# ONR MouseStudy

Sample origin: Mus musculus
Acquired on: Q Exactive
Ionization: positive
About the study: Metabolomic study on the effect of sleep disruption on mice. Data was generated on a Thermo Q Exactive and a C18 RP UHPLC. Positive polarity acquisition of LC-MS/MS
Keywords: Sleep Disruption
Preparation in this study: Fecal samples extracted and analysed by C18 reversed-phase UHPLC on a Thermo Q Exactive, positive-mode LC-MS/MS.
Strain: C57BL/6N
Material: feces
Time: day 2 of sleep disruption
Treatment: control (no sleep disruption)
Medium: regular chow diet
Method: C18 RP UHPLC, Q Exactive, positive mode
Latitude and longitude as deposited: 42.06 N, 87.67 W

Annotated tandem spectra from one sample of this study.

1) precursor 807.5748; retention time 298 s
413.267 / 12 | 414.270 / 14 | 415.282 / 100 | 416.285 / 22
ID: Composition C48H80NaO8+; not identified further. Class: Steroids and steroid derivatives.

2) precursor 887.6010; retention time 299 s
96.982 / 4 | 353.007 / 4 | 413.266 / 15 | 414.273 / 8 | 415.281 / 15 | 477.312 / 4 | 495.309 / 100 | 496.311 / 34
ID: No annotation.

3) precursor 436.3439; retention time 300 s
81.070 / 69 C6H9+ | 93.070 / 59 C7H9+ | 95.086 / 90 C7H11+ | 107.086 / 50 C8H11+ | 109.101 / 65 C8H13+ | 121.101 / 59 C9H13+ | 133.101 / 51 C10H13+ | 147.044 / 100 C9H7O2+ | 158.092 / 49 | 187.148 / 54 C14H19+
ID: Composition C26H46NO4+; not identified further.

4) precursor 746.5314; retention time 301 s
59.050 / 96 C3H7O+ | 103.075 / 16 C5H11O2+ | 117.091 / 12 C6H13O2+ | 131.070 / 100 C6H11O3+ | 132.074 / 5 | 175.133 / 6 C9H19O3+ | 189.112 / 6 C9H17O4+
ID: Ion C36H76NO14+, likely [M+NH4]+ of C36H72O14; structure open. Class: Organooxygen compounds.
Chance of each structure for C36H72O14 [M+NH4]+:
CC(O)COC(C)COC(C)COC(C)COC(C)COC(C)COC(C)COC(C)COC(C)COC(C)COC(C)COCCC(=O)O: 16%
none of these: 84%

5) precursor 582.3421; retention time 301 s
146.060 / 87 C9H8NO+ | 147.064 / 8 | 174.055 / 52 C10H8NO2+ | 192.065 / 100 C10H10NO3+ | 193.069 / 10 | 355.263 / 32 C24H35O2+ | 356.267 / 8
ID: Ion C34H48NO7+, likely [M+H]+ of C34H47NO7; structure open. Class: Steroids and steroid derivatives.
Chance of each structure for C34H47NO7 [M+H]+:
CC(CCC(=O)O)C1CCC2C3C(O)CC4CC(OC(=O)CC5C(=O)Nc6ccccc65)CCC4(C)C3CC(O)C12C (in silico): 17%
none of these: 83%
